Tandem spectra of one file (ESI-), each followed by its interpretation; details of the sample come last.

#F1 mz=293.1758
[236.1049, 100] [C13H16O4-•] [221.1546, 79] [C14H21O2-] [134.8934, 29] [138.0922, 18] [200.8592, 18] [293.1786, 18] [precursor] [220.1465, 16] [C14H20O2-•] [92.9894, 16] [279.2067, 14]
-> Ion C17H25O4-, likely [M-H]- of C17H26O4; structure open. Class: Prenol lipids. Estimated probability 0.95. Elutes at 28 s. Energy setting: 25.

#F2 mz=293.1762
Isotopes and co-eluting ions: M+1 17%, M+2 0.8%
[236.1052, 100] [C13H16O4-•] [221.1543, 74] [C14H21O2-] [220.1465, 19] [C14H20O2-•] [293.1761, 16] [precursor]
-> Ion C17H25O4-, likely [M-H]- of C17H26O4; structure open. Estimated probability 0.99. Elutes at 64 s. Energy setting: 25.
Ranked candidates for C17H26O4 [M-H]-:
  CC(C)(C)C1=CC(O)(CCC(=O)O)C=C(C(C)(C)C)C1=O, p=0.37
  CCOC(=O)C1=CC(O)(C(C)(C)C)C(=O)C(C(C)(C)C)=C1, p=0.04
  (3,5-ditert-butyl-4-hydroxyphenyl) 3-hydroxypropanoate, CC(C)(C)c1cc(OC(=O)CCO)cc(C(C)(C)C)c1O, p=0.04
  not listed, p=0.55

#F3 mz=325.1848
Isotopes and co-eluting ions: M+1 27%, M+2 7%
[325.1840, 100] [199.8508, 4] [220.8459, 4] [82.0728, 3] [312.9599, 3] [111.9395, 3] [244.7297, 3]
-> Unassigned. Elutes at 72 s. Energy setting: 25.

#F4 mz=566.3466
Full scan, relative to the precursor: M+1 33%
[281.2486, 100] [C18H33O2-] [506.3249, 47] [C25H49NO7P-] [224.0691, 7] [C7H15NO5P-]
-> Lipid: LPC 18:1 (C26H52NO7P, [M+HCOO]-). Elutes at 109 s. Energy setting: 25.

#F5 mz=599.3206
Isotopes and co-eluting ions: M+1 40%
[599.3202, 100] [precursor] [283.2640, 32] [C18H35O2-] [152.9947, 23] [241.0116, 17] [C6H10O8P-] [315.0483, 10] [C9H16O10P-] [419.2576, 6] [C21H40O6P-] [192.1480, 2] [536.3925, 2] [81.9890, 2]
-> lysophosphatidylinositol; LPI 18:0; C27H53O12P; [M-H]-. Elutes at 112 s. Energy setting: 25.

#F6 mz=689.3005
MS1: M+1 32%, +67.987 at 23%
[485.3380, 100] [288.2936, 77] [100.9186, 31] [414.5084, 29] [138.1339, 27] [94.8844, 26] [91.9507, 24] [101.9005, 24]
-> Not annotated. Elutes at 115 s. Energy setting: 25.

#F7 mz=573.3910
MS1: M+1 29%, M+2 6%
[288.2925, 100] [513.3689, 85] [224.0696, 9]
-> Unknown. Elutes at 123 s. Energy setting: 25.

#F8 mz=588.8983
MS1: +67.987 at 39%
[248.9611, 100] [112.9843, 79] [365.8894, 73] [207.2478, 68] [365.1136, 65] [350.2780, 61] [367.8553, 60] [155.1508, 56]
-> Unknown. Elutes at 290 s. Energy setting: 25.

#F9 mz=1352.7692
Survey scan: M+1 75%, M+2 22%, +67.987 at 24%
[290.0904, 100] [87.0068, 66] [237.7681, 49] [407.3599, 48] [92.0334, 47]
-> No annotation. Elutes at 338 s. Energy setting: 25.

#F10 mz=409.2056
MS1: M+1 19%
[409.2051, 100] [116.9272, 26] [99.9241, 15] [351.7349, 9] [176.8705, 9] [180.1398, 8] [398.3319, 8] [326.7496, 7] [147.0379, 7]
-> Not annotated. Elutes at 342 s. Energy setting: 25.

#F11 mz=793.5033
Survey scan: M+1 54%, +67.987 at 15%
[255.2329, 100] [C16H31O2-] [327.2335, 38] [C22H31O2-] [793.4985, 29] [precursor] [283.2437, 16] [C21H31-] [152.9951, 7] [C3H6O5P-]
-> Level 3: PG 16:0_22:6 | C44H75O10P | [M-H]-. Elutes at 388 s. Energy setting: 25.

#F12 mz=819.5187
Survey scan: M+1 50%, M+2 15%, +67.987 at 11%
[281.2487, 100] [C18H33O2-] [327.2331, 39] [C22H31O2-] [819.5179, 20] [precursor] [283.2432, 18] [C21H31-] [152.9951, 4] [C3H6O5P-]
-> PG 18:1_22:6, C46H77O10P, [M-H]-; phosphatidylglycerol (or its isomer BMP) by its class-specific fragments. Chain lengths come from the fragments; sn-positions and double-bond positions are open. Elutes at 394 s. Energy setting: 25.

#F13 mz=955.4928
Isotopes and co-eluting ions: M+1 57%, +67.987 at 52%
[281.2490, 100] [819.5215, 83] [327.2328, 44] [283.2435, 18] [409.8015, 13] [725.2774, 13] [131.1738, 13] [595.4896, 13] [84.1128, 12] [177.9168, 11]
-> Not annotated. Elutes at 399 s. Energy setting: 25.

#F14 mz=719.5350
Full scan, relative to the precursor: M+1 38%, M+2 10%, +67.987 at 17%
[659.5134, 100] [C36H72N2O6P-] [168.0424, 17] [C4H11NO4P-] [78.9575, 4]
-> SM 32:1;O2, C37H75N2O6P, [M+HCOO]-; sphingomyelin by its class-specific fragments. Only the total of carbons and double bonds is known. Elutes at 409 s. Energy setting: 25.

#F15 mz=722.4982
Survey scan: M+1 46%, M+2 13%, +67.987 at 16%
[227.2013, 100] [C14H27O2-] [662.4764, 31] [C35H69NO8P-] [199.1700, 5] [C12H23O2-] [452.2783, 4] [C21H43NO7P-]
-> Level 3: PC 14:0_14:0 | C36H72NO8P | [M+HCOO]-. Elutes at 417 s. Energy setting: 25.

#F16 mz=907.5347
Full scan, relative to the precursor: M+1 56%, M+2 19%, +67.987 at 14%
[907.5349, 100] [precursor] [281.2484, 46] [C18H33O2-] [241.0115, 41] [C6H10O8P-] [417.2411, 20] [C21H38O6P-] [327.2330, 19] [C22H31O2-] [579.2949, 17] [C27H48O11P-] [152.9948, 16] [283.2434, 12] [C21H31-] [223.0015, 10] [C6H8O7P-] [279.2330, 6] [C18H31O2-] [625.2843, 5] [305.2478, 5] [C20H33O2-] [78.1029, 5] [77.9874, 4] [204.0593, 4]
-> Fragments are those of a phosphatidylinositol. Mass fits PI 18:1_22:6, C49H81O13P, as [M-H]-. Elutes at 419 s. Energy setting: 25.

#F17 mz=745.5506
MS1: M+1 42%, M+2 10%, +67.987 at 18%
[685.5290, 100] [C38H74N2O6P-] [168.0423, 19] [C4H11NO4P-] [78.9575, 5] [253.2173, 4] [C16H29O2-] [281.2487, 4] [C18H33O2-]
-> Fragments are those of a sphingomyelin. Mass fits SM 34:2;O2, C39H77N2O6P, as [M+HCOO]-. Elutes at 420 s. Energy setting: 25.

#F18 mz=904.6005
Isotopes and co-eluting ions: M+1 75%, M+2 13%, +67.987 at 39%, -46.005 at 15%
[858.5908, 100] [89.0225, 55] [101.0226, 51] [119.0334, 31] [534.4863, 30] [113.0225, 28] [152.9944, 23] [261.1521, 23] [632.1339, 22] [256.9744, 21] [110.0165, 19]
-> Unknown. Elutes at 424 s. Energy setting: 25.

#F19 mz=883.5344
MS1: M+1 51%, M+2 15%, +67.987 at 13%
[883.5336, 100] [precursor] [241.0117, 46] [C6H10O8P-] [303.2330, 45] [C20H31O2-] [281.2485, 41] [C18H33O2-] [417.2411, 20] [C21H38O6P-] [152.9949, 16] [C3H6O5P-] [579.2949, 15] [C27H48O11P-] [223.0008, 12] [C6H8O7P-] [78.9576, 7] [297.0377, 6] [C9H14O9P-] [597.3042, 5] [C27H50O12P-] [255.2327, 5] [C16H31O2-] [329.2490, 4] [C22H33O2-] [259.0227, 4] [C6H12O9P-] [259.2426, 3] [C19H31-] [391.2269, 3] [C26H31O3-] [315.0481, 2] [C9H16O10P-] [601.2797, 2] [C29H46O11P-] [439.2257, 2] [C23H36O6P-] [553.2809, 2] [96.9679, 2]
-> [M-H]- of PI 18:1_20:4, C47H81O13P (rule-based lipid annotation). Elutes at 430 s. Energy setting: 25.

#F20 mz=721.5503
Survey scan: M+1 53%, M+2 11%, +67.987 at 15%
[661.5288, 100] [C36H74N2O6P-] [168.0422, 19] [C4H11NO4P-] [78.9569, 6]
-> SM 32:0;O2, C37H77N2O6P, [M+HCOO]-; sphingomyelin by its class-specific fragments. Elutes at 438 s. Energy setting: 25.

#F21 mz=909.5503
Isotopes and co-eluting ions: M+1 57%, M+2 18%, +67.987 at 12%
[909.5486, 100] [precursor] [281.2493, 42] [C18H33O2-] [241.0110, 31] [C6H10O8P-] [329.2484, 27] [C22H33O2-] [579.2925, 16] [C27H48O11P-] [417.2416, 15] [C21H38O6P-] [152.9954, 9] [C3H6O5P-] [223.0015, 8] [C6H8O7P-] [78.9570, 5] [555.2872, 5] [170.1697, 5] [297.0371, 5] [C9H14O9P-]
-> Head-group and chain ions give phosphatidylinositol: PI 18:1_22:5, C49H83O13P, [M-H]-. Elutes at 440 s. Energy setting: 25.

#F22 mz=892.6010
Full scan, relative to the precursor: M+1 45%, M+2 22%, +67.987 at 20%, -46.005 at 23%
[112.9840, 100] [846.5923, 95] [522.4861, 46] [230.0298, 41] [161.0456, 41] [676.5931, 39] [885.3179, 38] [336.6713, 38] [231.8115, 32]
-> Not annotated. Elutes at 450 s. Energy setting: 25.

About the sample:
Species: Homo sapiens
Mass spectrometer: Thermo Q Exactive Orbitrap
Preparation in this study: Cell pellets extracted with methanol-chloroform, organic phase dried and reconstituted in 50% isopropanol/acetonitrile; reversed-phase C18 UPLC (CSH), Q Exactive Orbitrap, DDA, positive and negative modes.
Study design: Targeted lipidomics of RCC4 clear cell renal carcinoma cells comparing STBD1 knockdown with control shRNA cells. The study asks how STBD1 affects lipid composition and lipid droplet metabolism. Runs were acquired in positive and negative ion mode, with pooled QC runs.
Extract: methanol-chloroform lipid extraction
Strain: RCC4
Medium: DMEM with 10% fetal bovine serum
Genotype: STBD1 knockdown (shSTBD1)
Method: negative ion mode
Material: renal cancer cells
Dataset: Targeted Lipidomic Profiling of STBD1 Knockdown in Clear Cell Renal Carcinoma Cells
